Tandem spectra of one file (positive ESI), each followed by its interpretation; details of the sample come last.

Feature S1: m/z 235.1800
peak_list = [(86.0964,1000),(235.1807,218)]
Likely formula C14H22N2O ([M+H]+, ion C14H23N2O+). Confidence 0.92. Observed at 11.5 min.
Peak formulas, by exact mass: m/z 235.1807 C14H23N2O+ precursor | m/z 86.0964 C5H12N+

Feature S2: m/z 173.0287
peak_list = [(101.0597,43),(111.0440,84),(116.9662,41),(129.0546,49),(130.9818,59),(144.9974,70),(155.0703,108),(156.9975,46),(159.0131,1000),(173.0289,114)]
No confident match or formula. Observed at 11.8 min.

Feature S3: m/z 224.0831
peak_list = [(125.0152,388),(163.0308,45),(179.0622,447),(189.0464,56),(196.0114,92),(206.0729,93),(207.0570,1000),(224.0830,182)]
Formula C12H14ClNO, ion [M+H]+. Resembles Norketamine (NC1(c2ccccc2Cl)CCCCC1=O) but not peak for peak; possibly an isomer. Observed at 12.0 min.
Peak formulas, by exact mass: m/z 224.0830 C12H15ClNO+ precursor | m/z 207.0570 C12H12ClO+ (NH3 lost) | m/z 206.0729 C12H13ClN+ (H2O lost) | m/z 189.0464 C12H10Cl+ (H2O + NH3 lost) | m/z 179.0622 C11H12Cl+ (CH3NO lost) | m/z 163.0308 C10H8Cl+ (C2H7NO lost) | m/z 125.0152 C7H6Cl+ (C5H9NO lost)

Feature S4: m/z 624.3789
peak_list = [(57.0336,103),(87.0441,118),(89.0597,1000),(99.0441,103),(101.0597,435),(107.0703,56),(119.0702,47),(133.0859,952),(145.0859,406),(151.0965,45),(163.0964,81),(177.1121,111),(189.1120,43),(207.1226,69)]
Likely formula C26H54O15 ([M+NH4]+, ion C26H58NO15+). Confidence 0.96. Observed at 12.2 min.
Peak formulas, by exact mass: m/z 207.1226 C9H19O5+ | m/z 189.1120 C9H17O4+ | m/z 177.1121 C8H17O4+ | m/z 163.0964 C7H15O4+ | m/z 151.0965 C6H15O4+ | m/z 145.0859 C7H13O3+ | m/z 133.0859 C6H13O3+ | m/z 119.0702 C5H11O3+ | m/z 107.0703 C4H11O3+ | m/z 101.0597 C5H9O2+ | m/z 99.0441 C5H7O2+ | m/z 89.0597 C4H9O2+ | m/z 87.0441 C4H7O2+ | m/z 57.0336 C3H5O+

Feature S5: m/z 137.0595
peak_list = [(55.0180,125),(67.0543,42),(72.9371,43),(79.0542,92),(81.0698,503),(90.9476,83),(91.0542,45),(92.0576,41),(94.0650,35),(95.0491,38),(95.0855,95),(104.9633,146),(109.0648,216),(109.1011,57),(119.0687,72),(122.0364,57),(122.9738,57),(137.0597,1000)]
Ion formula C8H9O2+; adduct and structure open. Confidence 1.00. Observed at 12.2 min.
Peak formulas, by exact mass: m/z 137.0597 C8H9O2+ precursor | m/z 122.0364 C7H6O2+• | m/z 109.0648 C7H9O+ (CO lost) | m/z 95.0491 C6H7O+ (C2H2O lost) | m/z 91.0542 C7H7+ (CH2O2 lost) | m/z 81.0698 C6H9+ (C2O2 lost) | m/z 79.0542 C6H7+ (C2H2O2 lost) | m/z 67.0543 C5H7+ (C3H2O2 lost) | m/z 55.0180 C3H3O+ (C5H6O lost)

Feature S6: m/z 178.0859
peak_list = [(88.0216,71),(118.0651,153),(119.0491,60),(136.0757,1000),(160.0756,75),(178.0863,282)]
Ion formula C10H12NO2+; adduct and structure open. Confidence 1.00. Observed at 12.3 min.
Peak formulas, by exact mass: m/z 178.0863 C10H12NO2+ precursor | m/z 160.0756 C10H10NO+ (H2O lost) | m/z 136.0757 C8H10NO+ (C2H2O lost) | m/z 119.0491 C8H7O+ (C2H5NO lost) | m/z 118.0651 C8H8N+ (C2H4O2 lost)

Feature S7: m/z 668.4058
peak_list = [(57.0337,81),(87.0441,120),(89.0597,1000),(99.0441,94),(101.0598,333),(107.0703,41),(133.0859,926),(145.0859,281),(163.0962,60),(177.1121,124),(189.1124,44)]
Likely formula C28H58O16 ([M+NH4]+, ion C28H62NO16+). Confidence 0.96. Observed at 12.5 min.
Peak formulas, by exact mass: m/z 189.1124 C9H17O4+ | m/z 177.1121 C8H17O4+ | m/z 163.0962 C7H15O4+ | m/z 145.0859 C7H13O3+ | m/z 133.0859 C6H13O3+ | m/z 107.0703 C4H11O3+ | m/z 101.0598 C5H9O2+ | m/z 99.0441 C5H7O2+ | m/z 89.0597 C4H9O2+ | m/z 87.0441 C4H7O2+ | m/z 57.0337 C3H5O+

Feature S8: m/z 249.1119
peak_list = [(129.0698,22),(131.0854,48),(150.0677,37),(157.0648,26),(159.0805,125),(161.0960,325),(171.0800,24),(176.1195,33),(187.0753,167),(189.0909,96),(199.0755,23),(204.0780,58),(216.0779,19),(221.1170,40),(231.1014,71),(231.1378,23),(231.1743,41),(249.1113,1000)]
Ion formula C14H17O4+; adduct and structure open. Confidence 1.00. Observed at 12.5 min.
Peak formulas, by exact mass: m/z 249.1113 C14H17O4+ precursor | m/z 231.1014 C14H15O3+ (H2O lost) | m/z 221.1170 C13H17O3+ (CO lost) | m/z 204.0780 C12H12O3+• | m/z 199.0755 C13H11O2+ (CH6O2 lost) | m/z 189.0909 C12H13O2+ (C2H4O2 lost) | m/z 187.0753 C12H11O2+ (C2H6O2 lost) | m/z 176.1195 C12H16O+• | m/z 171.0800 C12H11O+ (C2H6O3 lost) | m/z 161.0960 C11H13O+ (C3H4O3 lost) | m/z 159.0805 C11H11O+ (C3H6O3 lost) | m/z 157.0648 C11H9O+ (C3H8O3 lost) | m/z 150.0677 C9H10O2+• | m/z 131.0854 C10H11+ | m/z 129.0698 C10H9+

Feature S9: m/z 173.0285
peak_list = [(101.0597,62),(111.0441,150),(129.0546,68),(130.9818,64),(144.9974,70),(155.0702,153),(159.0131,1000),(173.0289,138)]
Not annotated. Observed at 12.5 min.

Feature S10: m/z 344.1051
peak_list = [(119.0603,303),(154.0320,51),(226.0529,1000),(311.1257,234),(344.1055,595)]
Likely formula C17H17N3O3S ([M+H]+, ion C17H18N3O3S+). Confidence 0.99. Observed at 12.8 min.
Ranked candidates for C17H17N3O3S [M+H]+: Cc1c(OCCC(=O)O)ccnc1CSc1nc2ccccc2[nH]1 (in silico): 0.22 | not listed: 0.78
Peak formulas, by exact mass: m/z 344.1055 C17H18N3O3S+ precursor | m/z 311.1257 C17H17N3O3+• | m/z 226.0529 C10H12NO3S+ | m/z 154.0320 C7H8NOS+ | m/z 119.0603 C7H7N2+

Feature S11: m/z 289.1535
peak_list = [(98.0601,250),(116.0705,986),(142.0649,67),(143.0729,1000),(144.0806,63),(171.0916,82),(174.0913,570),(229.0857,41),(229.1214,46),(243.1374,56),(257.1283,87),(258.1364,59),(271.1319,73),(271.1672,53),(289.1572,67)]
Likely formula C16H20N2O3 ([M+H]+, ion C16H21N2O3+). Confidence 0.93. Observed at 12.9 min.
Peak formulas, by exact mass: m/z 289.1572 C16H21N2O3+ precursor | m/z 257.1283 C15H17N2O2+ (CH4O lost) | m/z 229.1214 C15H17O2+ (CH4N2O lost) | m/z 229.0857 C14H13O3+ (C2H8N2 lost) | m/z 174.0913 C11H12NO+ | m/z 171.0916 C11H11N2+ | m/z 144.0806 C10H10N+ | m/z 143.0729 C10H9N+• | m/z 142.0649 C10H8N+ | m/z 116.0705 C5H10NO2+ | m/z 98.0601 C5H8NO+

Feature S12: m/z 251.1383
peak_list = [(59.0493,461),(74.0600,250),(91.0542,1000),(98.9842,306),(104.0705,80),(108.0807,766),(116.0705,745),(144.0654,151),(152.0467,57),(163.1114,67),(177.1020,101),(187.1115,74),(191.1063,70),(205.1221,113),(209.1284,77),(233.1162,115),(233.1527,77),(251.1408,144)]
Level 3: C13H18N2O3 | [M+H]+ | Lacosamide or isomer | C(COC)(NC(C)=O)C(=O)NCc1ccccc1. Observed at 12.9 min.
Peak formulas, by exact mass: m/z 251.1408 C13H19N2O3+ precursor | m/z 209.1284 C11H17N2O2+ (C2H2O lost) | m/z 177.1020 C10H13N2O+ (C3H6O2 lost) | m/z 144.0654 C6H10NO3+ | m/z 116.0705 C5H10NO2+ | m/z 108.0807 C7H10N+ | m/z 91.0542 C7H7+ | m/z 74.0600 C3H8NO+

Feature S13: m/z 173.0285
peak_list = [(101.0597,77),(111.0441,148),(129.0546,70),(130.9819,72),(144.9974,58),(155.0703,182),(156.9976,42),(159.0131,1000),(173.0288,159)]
No annotation. Observed at 13.1 min.

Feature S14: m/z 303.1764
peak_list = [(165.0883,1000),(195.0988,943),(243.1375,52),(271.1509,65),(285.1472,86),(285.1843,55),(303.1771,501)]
C11H23N6O4, [M]+, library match (level 2). SMILES COCN(COC)c1nc(N)nc(N(COC)COC)[nH+]1 A positional isomer or stereoisomer could give the same spectrum. Observed at 13.1 min.
Peak formulas, by exact mass: m/z 303.1771 C11H23N6O4+ precursor | m/z 271.1509 C10H19N6O3+ (CH4O lost) | m/z 165.0883 C6H9N6+

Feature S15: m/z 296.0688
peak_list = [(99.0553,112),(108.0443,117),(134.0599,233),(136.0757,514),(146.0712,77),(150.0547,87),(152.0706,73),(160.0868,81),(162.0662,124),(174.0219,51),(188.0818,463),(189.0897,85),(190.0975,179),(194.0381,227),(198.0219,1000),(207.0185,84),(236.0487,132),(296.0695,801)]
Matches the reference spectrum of Acetyl-sulfamethoxazole. Formula C12H13N3O4S, ion [M+H]+, structure c1c(NS(=O)(=O)c2ccc(NC(C)=O)cc2)noc1C. Observed at 13.4 min.
Peak formulas, by exact mass: m/z 296.0695 C12H14N3O4S+ precursor | m/z 236.0487 C10H10N3O2S+ (C2H4O2 lost) | m/z 198.0219 C8H8NO3S+ (C4H6N2O lost) | m/z 194.0381 C8H8N3OS+ | m/z 190.0975 C10H12N3O+ | m/z 188.0818 C10H10N3O+ | m/z 162.0662 C8H8N3O+ | m/z 160.0868 C9H10N3+ | m/z 150.0547 C8H8NO2+ | m/z 146.0712 C8H8N3+ | m/z 136.0757 C8H10NO+ | m/z 134.0599 C8H8NO+ | m/z 108.0443 C6H6NO+ | m/z 99.0553 C4H7N2O+

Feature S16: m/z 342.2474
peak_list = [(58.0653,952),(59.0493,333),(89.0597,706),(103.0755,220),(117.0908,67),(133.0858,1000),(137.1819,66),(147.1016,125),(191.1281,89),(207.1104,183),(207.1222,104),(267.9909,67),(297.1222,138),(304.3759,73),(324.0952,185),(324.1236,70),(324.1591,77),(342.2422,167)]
Ion formula C15H36NO7+; adduct and structure open. Confidence 0.91. Observed at 13.6 min.
Peak formulas, by exact mass: m/z 147.1016 C7H15O3+ | m/z 133.0858 C6H13O3+ | m/z 117.0908 C6H13O2+ | m/z 103.0755 C5H11O2+ | m/z 89.0597 C4H9O2+ | m/z 59.0493 C3H7O+

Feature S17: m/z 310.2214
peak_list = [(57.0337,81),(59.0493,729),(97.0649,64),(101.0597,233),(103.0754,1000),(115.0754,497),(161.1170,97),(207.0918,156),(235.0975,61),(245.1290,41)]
Likely formula C14H28O6 ([M+NH4]+, ion C14H32NO6+). Class: Organooxygen compounds. Confidence 0.95. Observed at 13.7 min.
Peak formulas, by exact mass: m/z 161.1170 C8H17O3+ | m/z 115.0754 C6H11O2+ | m/z 103.0754 C5H11O2+ | m/z 101.0597 C5H9O2+ | m/z 97.0649 C6H9O+ | m/z 59.0493 C3H7O+ | m/z 57.0337 C3H5O+

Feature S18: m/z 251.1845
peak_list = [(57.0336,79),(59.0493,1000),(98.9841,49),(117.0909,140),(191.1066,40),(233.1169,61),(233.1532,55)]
Likely formula C12H26O5 ([M+H]+, ion C12H27O5+). Confidence 0.93. Observed at 13.8 min.
Ranked candidates for C12H26O5 [M+H]+: Tetrapropylene glycol, CC(O)COC(C)COC(C)COC(C)CO: 0.54 | CC(O)COCC(C)OC(C)COCC(C)O: 0.07 | 1-[2-[2-(2-hydroxypropoxy)propoxy]propoxy]propan-2-ol, CC(O)COCC(C)OCC(C)OCC(C)O: 0.06 | 3-[3-[3-(3-hydroxypropoxy)propoxy]propoxy]propan-1-ol, OCCCOCCCOCCCOCCCO: 0.04 | not listed: 0.29
Peak formulas, by exact mass: m/z 117.0909 C6H13O2+ | m/z 59.0493 C3H7O+ | m/z 57.0336 C3H5O+

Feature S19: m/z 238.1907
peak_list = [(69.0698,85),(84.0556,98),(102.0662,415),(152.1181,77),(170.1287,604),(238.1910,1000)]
Likely formula C13H23N3O ([M+H]+, ion C13H24N3O+). Confidence 0.95. Observed at 13.8 min.
Peak formulas, by exact mass: m/z 238.1910 C13H24N3O+ precursor | m/z 170.1287 C8H16N3O+ (C5H8 lost) | m/z 152.1181 C8H14N3+ (C5H10O lost) | m/z 102.0662 C3H8N3O+ | m/z 84.0556 C3H6N3+ | m/z 69.0698 C5H9+

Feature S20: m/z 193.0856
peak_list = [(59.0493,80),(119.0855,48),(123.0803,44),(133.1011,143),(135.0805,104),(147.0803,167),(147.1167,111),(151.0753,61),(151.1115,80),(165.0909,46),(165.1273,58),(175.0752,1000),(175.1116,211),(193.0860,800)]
Ion formula C11H13O3+; adduct and structure open. Confidence 1.00. Observed at 13.9 min.
Peak formulas, by exact mass: m/z 193.0860 C11H13O3+ precursor | m/z 175.0752 C11H11O2+ (H2O lost) | m/z 165.0909 C10H13O2+ (CO lost) | m/z 151.0753 C9H11O2+ (C2H2O lost) | m/z 147.0803 C10H11O+ (CH2O2 lost) | m/z 135.0805 C9H11O+ (C2H2O2 lost) | m/z 123.0803 C8H11O+ (C3H2O2 lost) | m/z 119.0855 C9H11+ (C2H2O3 lost) | m/z 59.0493 C3H7O+

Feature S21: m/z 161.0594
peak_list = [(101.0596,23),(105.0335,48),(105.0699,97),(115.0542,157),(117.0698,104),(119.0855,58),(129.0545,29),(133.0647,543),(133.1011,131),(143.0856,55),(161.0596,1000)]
Ion formula C10H9O2+; adduct and structure open. Confidence 1.00. Observed at 14.0 min.
Peak formulas, by exact mass: m/z 161.0596 C10H9O2+ precursor | m/z 133.0647 C9H9O+ (CO lost) | m/z 117.0698 C9H9+ (CO2 lost) | m/z 115.0542 C9H7+ (CH2O2 lost) | m/z 105.0699 C8H9+ (C2O2 lost) | m/z 105.0335 C7H5O+ (C3H4O lost)

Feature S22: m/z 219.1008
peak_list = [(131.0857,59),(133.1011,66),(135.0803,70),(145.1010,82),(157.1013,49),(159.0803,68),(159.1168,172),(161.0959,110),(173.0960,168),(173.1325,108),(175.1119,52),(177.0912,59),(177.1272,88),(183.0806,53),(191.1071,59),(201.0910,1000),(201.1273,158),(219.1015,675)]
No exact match. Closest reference: Terrecyclic Acid, C=C1C(=O)CC2C3CCC(C(=O)O)C12CC3(C)C ([M+H]+ 249.1485), shifted by -30.0470 (-C2H6). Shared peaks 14, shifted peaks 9. Likely C13H14O3, observed as [M+H]+. The link is tentative. Observed at 14.2 min.
Peak formulas, by exact mass: m/z 219.1015 C13H15O3+ precursor | m/z 201.0910 C13H13O2+ (H2O lost) | m/z 191.1071 C12H15O2+ (CO lost) | m/z 183.0806 C13H11O+ (2 H2O lost) | m/z 177.0912 C11H13O2+ (C2H2O lost) | m/z 175.1119 C12H15O+ (CO2 lost) | m/z 173.0960 C12H13O+ (CH2O2 lost) | m/z 161.0959 C11H13O+ (C2H2O2 lost) | m/z 159.0803 C11H11O+ (C2H4O2 lost) | m/z 157.1013 C12H13+ (CH2O3 lost) | m/z 145.1010 C11H13+ (C2H2O3 lost) | m/z 133.1011 C10H13+ (C3H2O3 lost) | m/z 131.0857 C10H11+ (C3H4O3 lost)

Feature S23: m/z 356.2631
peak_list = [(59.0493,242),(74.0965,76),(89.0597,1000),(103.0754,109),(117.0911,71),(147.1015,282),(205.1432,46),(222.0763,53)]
Likely formula C16H34O7 ([M+NH4]+, ion C16H38NO7+). Class: Organooxygen compounds. Confidence 0.97. Observed at 14.5 min.
Ranked candidates for C16H34O7 [M+NH4]+: CC(O)COC(C)COC(C)COC(C)COCCOCCO: 0.35 | CC(CO)OCC(C)OCC(C)OCC(C)OCCOCCO (in silico): 0.13 | CC(COCCO)OCC(C)OCC(C)OCC(C)OCCO: 0.04 | not listed: 0.48
Peak formulas, by exact mass: m/z 147.1015 C7H15O3+ | m/z 117.0911 C6H13O2+ | m/z 103.0754 C5H11O2+ | m/z 89.0597 C4H9O2+ | m/z 59.0493 C3H7O+

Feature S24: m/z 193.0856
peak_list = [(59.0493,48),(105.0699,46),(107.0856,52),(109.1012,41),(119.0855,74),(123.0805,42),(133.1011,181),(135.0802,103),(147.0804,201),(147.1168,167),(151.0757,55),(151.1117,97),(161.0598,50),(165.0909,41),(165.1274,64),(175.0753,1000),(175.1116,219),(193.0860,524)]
Ion formula C11H13O3+; adduct and structure open. Confidence 1.00. Observed at 14.6 min.
Peak formulas, by exact mass: m/z 193.0860 C11H13O3+ precursor | m/z 175.0753 C11H11O2+ (H2O lost) | m/z 165.0909 C10H13O2+ (CO lost) | m/z 161.0598 C10H9O2+ (CH4O lost) | m/z 151.0757 C9H11O2+ (C2H2O lost) | m/z 147.0804 C10H11O+ (CH2O2 lost) | m/z 135.0802 C9H11O+ (C2H2O2 lost) | m/z 123.0805 C8H11O+ (C3H2O2 lost) | m/z 119.0855 C9H11+ (C2H2O3 lost) | m/z 109.1012 C8H13+ (C3O3 lost) | m/z 107.0856 C8H11+ (C3H2O3 lost) | m/z 105.0699 C8H9+ (C3H4O3 lost) | m/z 59.0493 C3H7O+

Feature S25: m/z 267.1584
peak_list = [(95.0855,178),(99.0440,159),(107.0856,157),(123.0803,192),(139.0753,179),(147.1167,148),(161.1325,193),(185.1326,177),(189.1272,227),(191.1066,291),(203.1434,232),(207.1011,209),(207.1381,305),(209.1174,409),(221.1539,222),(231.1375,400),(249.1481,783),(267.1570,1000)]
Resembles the [M+H]+ spectrum of parthenolide (C=C1C(=O)OC2C1CCC(C)=CCCC1(C)OC21, m/z 249.1485); the precursor differs by +H2O. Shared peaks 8, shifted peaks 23. That gives C15H23O4+. Treat the relationship as a lead only. Observed at 14.6 min.
Peak formulas, by exact mass: m/z 267.1570 C15H23O4+ precursor | m/z 249.1481 C15H21O3+ (H2O lost) | m/z 231.1375 C15H19O2+ (2 H2O lost) | m/z 221.1539 C14H21O2+ (CH2O2 lost) | m/z 209.1174 C12H17O3+ (C3H6O lost) | m/z 207.1381 C13H19O2+ (C2H4O2 lost) | m/z 207.1011 C12H15O3+ (C3H8O lost) | m/z 203.1434 C14H19O+ (CH2O2 + H2O lost) | m/z 191.1066 C12H15O2+ (C3H8O2 lost) | m/z 189.1272 C13H17O+ (C2H6O3 lost) | m/z 185.1326 C14H17+ (CH6O4 lost) | m/z 161.1325 C12H17+ | m/z 147.1167 C11H15+ | m/z 139.0753 C8H11O2+ | m/z 123.0803 C8H11O+ | m/z 107.0856 C8H11+ | m/z 95.0855 C7H11+

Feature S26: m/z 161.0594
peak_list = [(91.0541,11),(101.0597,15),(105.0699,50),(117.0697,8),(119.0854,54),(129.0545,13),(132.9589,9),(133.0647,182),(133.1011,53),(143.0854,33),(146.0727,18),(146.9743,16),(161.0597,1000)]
Ion formula C10H9O2+; adduct and structure open. Confidence 1.00. Observed at 14.7 min.
Peak formulas, by exact mass: m/z 161.0597 C10H9O2+ precursor | m/z 133.0647 C9H9O+ (CO lost) | m/z 117.0697 C9H9+ (CO2 lost) | m/z 105.0699 C8H9+ (C2O2 lost) | m/z 91.0541 C7H7+ (C3H2O2 lost)

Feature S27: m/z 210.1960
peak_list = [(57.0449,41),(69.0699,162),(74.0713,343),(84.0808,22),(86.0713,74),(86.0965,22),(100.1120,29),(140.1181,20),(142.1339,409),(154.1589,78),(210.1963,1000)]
Likely formula C12H23N3 ([M+H]+, ion C12H24N3+). Class: Organonitrogen compounds. Confidence 0.97. Observed at 14.7 min.
Ranked candidates for C12H23N3 [M+H]+: CC(C)=CCNC(=N)N(C)CC=C(C)C (in silico): 0.13 | not listed: 0.87
Peak formulas, by exact mass: m/z 210.1963 C12H24N3+ precursor | m/z 154.1589 C10H20N+ (C2H4N2 lost) | m/z 142.1339 C7H16N3+ (C5H8 lost) | m/z 140.1181 C7H14N3+ (C5H10 lost) | m/z 100.1120 C6H14N+ | m/z 86.0965 C5H12N+ | m/z 86.0713 C3H8N3+ | m/z 84.0808 C5H10N+ | m/z 69.0699 C5H9+ | m/z 57.0449 C2H5N2+

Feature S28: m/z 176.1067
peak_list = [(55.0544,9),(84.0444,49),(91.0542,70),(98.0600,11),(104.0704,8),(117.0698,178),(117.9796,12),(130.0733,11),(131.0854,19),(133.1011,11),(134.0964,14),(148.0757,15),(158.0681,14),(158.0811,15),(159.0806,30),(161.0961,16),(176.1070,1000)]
Likely formula C11H13NO ([M+H]+, ion C11H14NO+). Confidence 0.90. Observed at 14.7 min.
Ranked candidates: O=C1CCC(Cc2ccccc2)N1 as [M+H]+: 0.20 | 4-amino-5-phenylpentanoic acid, NC(CCC(=O)O)Cc1ccccc1 as [M+H-H2O]+: 0.03 | not listed: 0.77
Peak formulas, by exact mass: m/z 176.1070 C11H14NO+ precursor | m/z 159.0806 C11H11O+ (NH3 lost) | m/z 148.0757 C9H10NO+ (C2H4 lost) | m/z 134.0964 C9H12N+ (C2H2O lost) | m/z 133.1011 C10H13+ (HNCO lost) | m/z 131.0854 C10H11+ (CH3NO lost) | m/z 117.0698 C9H9+ (C2H5NO lost) | m/z 98.0600 C5H8NO+ (C6H6 lost) | m/z 91.0542 C7H7+ (C4H7NO lost) | m/z 84.0444 C4H6NO+ (C7H8 lost) | m/z 55.0544 C4H7+

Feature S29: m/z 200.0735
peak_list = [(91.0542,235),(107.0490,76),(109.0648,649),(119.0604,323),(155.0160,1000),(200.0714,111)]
Ion formula C9H14NO2S+; adduct and structure open. Class: Benzene and substituted derivatives. Confidence 1.00. Observed at 15.0 min.
Peak formulas, by exact mass: m/z 155.0160 C7H7O2S+ (C2H7N lost) | m/z 109.0648 C7H9O+ (C2H5NOS lost) | m/z 107.0490 C7H7O+ (C2H7NOS lost) | m/z 91.0542 C7H7+

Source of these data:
Mass spectrometer: Q Exactive HF
Run details: method: LC-HRMS Q Exactive HF, positive mode; material: river surface water; extract: solid-phase extraction (HLB disk), acetonitrile/water 10:90; setting: river, Luxembourg monitoring
Data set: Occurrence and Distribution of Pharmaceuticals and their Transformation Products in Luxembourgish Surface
